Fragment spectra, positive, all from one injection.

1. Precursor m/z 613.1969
strong (>30%): 103.039 [C4H7O3+] 127.039 [C6H7O3+] 145.050
medium (5-30%): 85.029 [C4H5O2+] 97.029 [C5H5O2+] 99.045 [C5H7O2+] 109.029 [C6H5O2+] 163.060 [C6H11O5+] 169.050 [C8H9O4+] 187.061 [C8H11O5+] 205.071 [C8H13O6+] 229.070 [C10H13O6+] 253.070 [C12H13O6+] 271.081 [C12H15O7+] 289.092 [C12H17O8+] 397.114 415.123 [C18H23O11+] 433.136 [C18H25O12+]
weak (<5%): 69.034 73.029 81.034 111.044 157.050 [C7H9O4+] 247.081 [C10H15O7+] 307.104 451.140
Annotation: Ion C24H37O18+, likely [M+H]+ of C24H36O18; structure open. Confidence 0.73. Eluted at 328 s.

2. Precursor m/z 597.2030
strong (>30%): 85.029 [C4H5O2+] 127.039 [C6H7O3+] 145.050
medium (5-30%): 71.050 [C4H7O+] 83.050 [C5H7O+] 97.029 [C5H5O2+] 99.044 [C5H7O2+] 103.039 [C4H7O3+] 109.029 [C6H5O2+] 111.045 [C6H7O2+] 129.055 [C6H9O3+] 169.050 [C8H9O4+] 187.060 [C8H11O5+] 187.149 [C14H19+] 205.071 [C8H13O6+] 209.080 [C11H13O4+] 237.076 [C12H13O5+] 253.070 255.086 [C12H15O6+] 271.082 [C12H15O7+] 289.091 [C12H17O8+] 301.071 [C16H13O6+] 302.074 315.106 333.117 [C14H21O9+] 399.127 421.220 433.133
Annotation: Composition C24H37O17+; not identified further. Confidence 0.97. Eluted at 329 s.

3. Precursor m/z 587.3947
strong (>30%): 407.331 [C29H43O+] 419.331 [C30H43O+] 437.342 [C30H45O2+] 587.394 [C35H55O7+ (precursor)]
medium (5-30%): 95.086 [C7H11+] 109.102 [C8H13+] 121.101 [C9H13+] 147.117 [C11H15+] 149.133 [C11H17+] 161.132 [C12H17+] 173.132 [C13H17+] 175.148 [C13H19+] 179.144 [C12H19O+] 187.148 [C14H19+] 193.159 [C13H21O+] 201.164 [C15H21+] 205.158 231.174 [C16H23O+] 267.209 285.122 379.299 [C27H39O+] 389.320 [C29H41+] 401.320 425.341 [C29H45O2+] 455.353 [C30H47O3+] 539.372 [C34H51O5+ (loss of CH4O2)] 557.384 [C34H53O6+ (loss of CH2O)] 569.388 [C35H53O6+ (loss of H2O)]
Annotation: Composition C35H55O7+; not identified further. Class: Prenol lipids. Confidence 1.00. Eluted at 330 s.

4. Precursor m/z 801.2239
strong (>30%): 177.055 [C10H9O3+] 207.065 [C11H11O4+] 301.071 [C16H13O6+]
weak (<5%): 145.029 175.039 [C10H7O3+] 321.097 351.110 639.174 747.525
Annotation: Composition C38H41O19+; not identified further. Class: Flavonoids. Confidence 0.99. Eluted at 330 s.

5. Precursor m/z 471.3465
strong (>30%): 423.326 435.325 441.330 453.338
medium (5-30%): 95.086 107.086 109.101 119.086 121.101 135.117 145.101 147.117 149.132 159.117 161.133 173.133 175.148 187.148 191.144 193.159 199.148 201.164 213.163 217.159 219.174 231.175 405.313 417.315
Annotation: Unknown. Eluted at 331 s.

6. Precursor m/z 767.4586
strong (>30%): 437.343 [C30H45O2+] 455.352 [C30H47O3+]
medium (5-30%): 85.029 [C4H5O2+] 95.086 [C7H11+] 97.029 [C5H5O2+] 127.039 [C6H7O3+] 133.050 [C5H9O4+] 145.049 147.117 [C11H15+] 149.133 [C11H17+] 161.133 [C12H17+] 173.132 [C13H17+] 175.148 [C13H19+] 179.143 [C12H19O+] 189.164 [C14H21+] 193.159 [C13H21O+] 201.163 [C15H21+] 205.159 [C14H21O+] 207.174 219.174 [C15H23O+] 231.174 [C16H23O+] 237.185 [C15H25O2+] 271.206 [C19H27O+] 407.331 [C29H43O+] 419.332 [C30H43O+] 425.342 [C29H45O2+] 587.392 617.402
Annotation: Composition C41H67O13+; not identified further. Class: Prenol lipids. Confidence 1.00. Eluted at 332 s.
Candidates for C41H66O13 [M+H]+, with the chance of each: 0.10 CC1(C)CCC23COC4(C=CC5C6(C)CCC(OC7OCC(O)C(O)C7OC7OC(CO)C(O)C(O)C7O)C(C)(CO)C6CCC5(C)C4(C)CC2O)C3C1 (in silico); 0.90 not listed

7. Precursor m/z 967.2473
strong (>30%): 667.184 967.247 [C44H48NaO23+ (precursor)]
medium (5-30%): 329.084 [C12H18NaO9+] 505.128 523.138 565.152 605.185 607.165 905.244
weak (<5%): 82.918 177.054 [C10H9O3+] 185.042 [C6H10NaO5+] 200.181 301.070 361.088 391.955 445.112 641.797 641.906 642.415 649.166 746.338
Annotation: Ion C44H48NaO23+, likely [M+Na]+ of C44H48O23; structure open. Class: Flavonoids. Confidence 0.93. Eluted at 333 s.

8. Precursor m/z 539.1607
strong (>30%): 85.029 [C4H5O2+] 103.039 [C4H7O3+] 117.055 [C5H9O3+] 127.039 [C6H7O3+] 145.050
medium (5-30%): 57.034 [C3H5O+] 69.034 [C4H5O+] 81.034 [C5H5O+] 97.029 [C5H5O2+] 99.044 [C5H7O2+] 109.029 [C6H5O2+] 141.018 [C6H5O4+] 157.050 [C7H9O4+] 159.065 [C7H11O4+] 183.065 [C9H11O4+] 187.060 [C8H11O5+] 201.076 [C9H13O5+] 215.055 [C9H11O6+] 229.071 [C10H13O6+] 247.081 [C10H15O7+] 275.075 327.253 345.119 [C15H21O9+] 521.151 [C21H29O15+ (loss of H2O)]
weak (<5%): 271.081 [C12H15O7+] 293.087 [C11H17O9+] 327.108 [C15H19O8+] 359.098 [C15H19O10+]
Annotation: Composition C21H31O16+; not identified further. Confidence 0.97. Eluted at 333 s.

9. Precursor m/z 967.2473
strong (>30%): 667.184 967.247 [C44H48NaO23+ (precursor)]
medium (5-30%): 329.085 [C12H18NaO9+] 505.130 [C31H21O7+] 523.143 605.185 759.906
weak (<5%): 185.042 [C6H10NaO5+] 272.236 301.070 376.881
Annotation: Ion C44H48NaO23+, likely [M+Na]+ of C44H48O23; structure open. Class: Flavonoids. Confidence 0.94. Eluted at 334 s.

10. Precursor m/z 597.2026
strong (>30%): 85.029 [C4H5O2+] 127.039 [C6H7O3+] 145.049
medium (5-30%): 71.050 [C4H7O+] 81.034 [C5H5O+] 83.050 [C5H7O+] 97.029 [C5H5O2+] 99.044 [C5H7O2+] 103.039 [C4H7O3+] 109.029 [C6H5O2+] 111.044 [C6H7O2+] 129.055 [C6H9O3+] 147.065 [C6H11O4+] 169.049 [C8H9O4+] 187.060 [C8H11O5+] 205.071 [C8H13O6+] 229.071 [C10H13O6+] 237.076 [C12H13O5+] 253.070 255.086 [C12H15O6+] 271.081 [C12H15O7+] 289.091 [C12H17O8+] 315.107 [C14H19O8+] 357.117 [C16H21O9+] 399.128 [C18H23O10+] 415.122 [C18H23O11+] 417.139 [C18H25O11+] 433.133 [C18H25O12+]
Annotation: Composition C24H37O17+; not identified further. Confidence 0.97. Eluted at 334 s.

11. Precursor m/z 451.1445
strong (>30%): 85.029 [C4H5O2+] 127.039 [C6H7O3+] 145.050
medium (5-30%): 69.034 [C4H5O+] 97.029 [C5H5O2+] 99.044 [C5H7O2+] 103.039 [C4H7O3+] 109.029 [C6H5O2+] 157.049 [C7H9O4+] 187.060 [C8H11O5+] 205.071 [C8H13O6+] 229.071 [C10H13O6+] 271.081 [C12H15O7+] 289.092 [C12H17O8+] 433.134 [C18H25O12+ (loss of H2O)]
weak (<5%): 73.029 81.034 [C5H5O+] 163.060 169.049 247.081 253.071 415.124
Annotation: Composition C18H27O13+; not identified further. Confidence 1.00. Eluted at 335 s.

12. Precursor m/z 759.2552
strong (>30%): 85.029 [C4H5O2+] 127.039 [C6H7O3+] 145.050 205.071 [C8H13O6+]
medium (5-30%): 71.050 [C4H7O+] 81.034 [C5H5O+] 83.050 [C5H7O+] 97.029 [C5H5O2+] 103.039 [C4H7O3+] 109.029 [C6H5O2+] 111.044 [C6H7O2+] 129.055 [C6H9O3+] 163.060 [C6H11O5+] 187.060 [C8H11O5+] 229.071 [C10H13O6+] 247.081 [C10H15O7+] 253.070 [C12H13O6+] 271.082 [C12H15O7+] 289.092 [C12H17O8+] 307.103 [C12H19O9+] 397.111 415.124 [C18H23O11+] 433.134 [C18H25O12+] 451.145 [C18H27O13+]
weak (<5%): 99.044 [C5H7O2+] 169.049 [C8H9O4+] 211.060 [C10H11O5+] 237.077 [C12H13O5+]
Annotation: Tentative composition C30H47O22+. Confidence 0.65. Eluted at 335 s.

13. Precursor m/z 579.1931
strong (>30%): 85.029 [C4H5O2+] 127.039 [C6H7O3+] 285.076 [C16H13O5+]
medium (5-30%): 69.034 [C4H5O+] 81.034 [C5H5O+] 83.050 [C5H7O+] 97.029 [C5H5O2+] 99.045 [C5H7O2+] 103.039 [C4H7O3+] 109.029 [C6H5O2+] 111.045 [C6H7O2+] 129.055 [C6H9O3+] 145.050 157.050 [C7H9O4+] 169.049 [C8H9O4+] 187.061 [C8H11O5+] 229.070 [C10H13O6+] 237.075 [C12H13O5+] 253.071 [C12H13O6+] 255.086 [C12H15O6+] 271.081 [C12H15O7+] 315.107 [C14H19O8+] 333.119 [C14H21O9+] 357.119 [C16H21O9+] 399.127 417.139 [C18H25O11+]
weak (<5%): 95.050 [C6H7O+] 426.206
Annotation: Composition C24H35O16+; not identified further. Confidence 0.98. Eluted at 335 s.

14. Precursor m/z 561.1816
strong (>30%): 83.050 [C5H7O+] 85.029 [C4H5O2+] 109.029 [C6H5O2+] 111.044 [C6H7O2+] 127.039 [C6H7O3+]
medium (5-30%): 69.034 [C4H5O+] 81.034 [C5H5O+] 82.911 97.029 [C5H5O2+] 99.045 [C5H7O2+] 102.050 103.040 [C4H7O3+] 129.055 [C6H9O3+] 145.049 187.060 [C8H11O5+] 219.066 [C12H11O4+] 229.070 [C10H13O6+] 237.076 [C12H13O5+] 253.071 [C12H13O6+] 255.087 [C12H15O6+] 271.080 415.124 [C18H23O11+] 549.234
weak (<5%): 55.055 [C4H7+] 64.049 121.029 [C7H5O2+]
Annotation: Composition C24H33O15+; not identified further. Confidence 0.95. Eluted at 335 s.

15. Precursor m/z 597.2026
strong (>30%): 85.029 [C4H5O2+] 127.039 [C6H7O3+] 145.050
medium (5-30%): 69.034 [C4H5O+] 71.050 [C4H7O+] 81.034 [C5H5O+] 83.050 [C5H7O+] 97.029 [C5H5O2+] 99.044 [C5H7O2+] 103.039 [C4H7O3+] 109.029 [C6H5O2+] 111.044 [C6H7O2+] 129.055 [C6H9O3+] 169.050 [C8H9O4+] 187.060 [C8H11O5+] 205.071 [C8H13O6+] 229.071 [C10H13O6+] 237.076 [C12H13O5+] 253.070 [C12H13O6+] 255.086 [C12H15O6+] 271.081 [C12H15O7+] 289.092 [C12H17O8+] 315.108 [C14H19O8+] 357.118 [C16H21O9+] 399.128 [C18H23O10+] 415.124 [C18H23O11+] 433.133 [C18H25O12+]
weak (<5%): 273.096 [C12H17O7+]
Annotation: Composition C24H37O17+; not identified further. Confidence 0.97. Eluted at 335 s.

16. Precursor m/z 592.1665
strong (>30%): 254.081 [C15H12NO3+] 416.134 [C21H22NO8+]
medium (5-30%): 85.029 [C4H5O2+] 127.039 [C6H7O3+] 141.018 [C6H5O4+] 592.166 [C27H30NO14+ (precursor)]
weak (<5%): 97.029 131.034 145.050 159.029
Annotation: Tentative composition C27H30NO14+. Confidence 0.73. Eluted at 336 s.

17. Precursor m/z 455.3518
strong (>30%): 437.344 [C30H45O2+ (loss of H2O)] 455.355 [C30H47O3+ (precursor)]
medium (5-30%): 81.070 [C6H9+] 95.086 [C7H11+] 107.086 [C8H11+] 109.102 [C8H13+] 111.081 [C7H11O+] 121.102 [C9H13+] 135.117 [C10H15+] 145.101 [C11H13+] 147.117 [C11H15+] 149.133 [C11H17+] 161.132 [C12H17+] 173.133 [C13H17+] 175.148 [C13H19+] 187.148 [C14H19+] 189.164 [C14H21+] 193.159 [C13H21O+] 201.163 [C15H21+] 213.164 [C16H21+] 219.173 231.174 [C16H23O+] 253.195 [C19H25+] 271.206 [C19H27O+] 285.222 [C20H29O+] 407.331 [C29H43O+ (loss of CH4O2)] 419.331 [C30H43O+ (loss of 2 H2O)] 425.341 [C29H45O2+ (loss of CH2O)]
Annotation: Composition C30H47O3+; not identified further. Confidence 1.00. Eluted at 336 s.

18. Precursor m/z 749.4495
strong (>30%): 85.029 [C4H5O2+] 419.331 [C30H43O+] 437.342 [C30H45O2+]
medium (5-30%): 69.034 [C4H5O+] 97.029 [C5H5O2+] 115.039 [C5H7O3+] 127.039 [C6H7O3+] 133.049 [C5H9O4+] 145.050 147.117 [C11H15+] 149.133 [C11H17+] 175.148 [C13H19+] 187.148 [C14H19+] 189.163 [C14H21+] 193.159 [C13H21O+] 201.164 [C15H21+] 205.158 [C14H21O+] 213.164 [C16H21+] 225.165 [C17H21+] 233.190 [C16H25O+] 245.191 [C17H25O+] 283.206 [C20H27O+] 285.223 [C20H29O+] 379.299 [C27H39O+] 407.332 [C29H43O+] 455.350 569.386 [C35H53O6+] 747.540
Annotation: Composition C41H65O12+; not identified further. Class: Prenol lipids. Confidence 0.99. Eluted at 336 s.

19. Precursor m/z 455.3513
strong (>30%): 437.343 [C30H45O2+ (loss of H2O)] 455.356 [C30H47O3+ (precursor)]
medium (5-30%): 81.070 [C6H9+] 95.086 [C7H11+] 107.086 [C8H11+] 109.101 [C8H13+] 111.081 [C7H11O+] 121.101 [C9H13+] 135.117 [C10H15+] 145.101 [C11H13+] 147.117 [C11H15+] 149.133 [C11H17+] 159.117 [C12H15+] 161.132 [C12H17+] 173.133 [C13H17+] 175.148 [C13H19+] 187.148 [C14H19+] 189.164 [C14H21+] 201.163 [C15H21+] 205.158 213.163 215.179 [C16H23+] 241.195 [C18H25+] 253.195 [C19H25+] 271.206 [C19H27O+] 407.332 [C29H43O+ (loss of CH4O2)] 419.331 [C30H43O+ (loss of 2 H2O)] 425.339
Annotation: Composition C30H47O3+; not identified further. May be an in-source fragment. Confidence 1.00. Eluted at 338 s.

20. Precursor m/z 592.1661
strong (>30%): 254.081 [C15H12NO3+] 416.133 [C21H22NO8+]
medium (5-30%): 85.029 [C4H5O2+] 141.018 [C6H5O4+] 592.164 [C27H30NO14+ (precursor)]
weak (<5%): 73.029 113.024 127.039 145.050 159.029 [C6H7O5+]
Annotation: Tentative composition C27H30NO14+. Confidence 0.73. Eluted at 338 s.

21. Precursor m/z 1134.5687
strong (>30%): 85.029 [C4H5O2+] 127.039 [C6H7O3+] 145.050 271.081 [C12H15O7+] 289.092 [C12H17O8+] 415.123 [C18H23O11+] 433.134 [C18H25O12+]
medium (5-30%): 83.050 [C5H7O+] 97.029 [C5H5O2+] 99.044 [C5H7O2+] 103.039 [C4H7O3+] 109.029 [C6H5O2+] 111.044 [C6H7O2+] 129.055 [C6H9O3+] 163.060 [C6H11O5+] 187.060 [C8H11O5+] 205.071 [C8H13O6+] 229.071 [C10H13O6+] 237.076 [C12H13O5+] 253.070 [C12H13O6+] 255.086 [C12H15O6+] 307.102 [C12H19O9+] 397.113 [C18H21O10+] 399.128 [C18H23O10+] 417.138 439.319 451.145 [C18H27O13+] 457.331 [C29H45O4+]
Annotation: Ion C54H88NO24+, likely [M+NH4]+ of C54H84O24; structure open. Confidence 0.97. Eluted at 341 s.

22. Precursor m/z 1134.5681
strong (>30%): 127.039 [C6H7O3+] 145.050 271.081 [C12H15O7+] 289.092 [C12H17O8+] 415.123 [C18H23O11+] 433.134 [C18H25O12+]
medium (5-30%): 85.029 [C4H5O2+] 97.029 [C5H5O2+] 103.039 [C4H7O3+] 109.029 [C6H5O2+] 111.044 [C6H7O2+] 129.055 [C6H9O3+] 163.060 [C6H11O5+] 187.060 [C8H11O5+] 205.071 [C8H13O6+] 229.071 [C10H13O6+] 237.075 [C12H13O5+] 253.071 [C12H13O6+] 255.087 [C12H15O6+] 307.102 [C12H19O9+] 315.108 [C14H19O8+] 397.113 [C18H21O10+] 399.128 [C18H23O10+] 417.138 [C18H25O11+] 451.144 [C18H27O13+] 457.331 [C29H45O4+] 543.173 579.191
Annotation: Ion C54H88NO24+, likely [M+NH4]+ of C54H84O24; structure open. Confidence 0.96. Eluted at 342 s.

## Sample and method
Source: Anthyllis vulneraria
Instrument: Orbitrap Fusion
Sample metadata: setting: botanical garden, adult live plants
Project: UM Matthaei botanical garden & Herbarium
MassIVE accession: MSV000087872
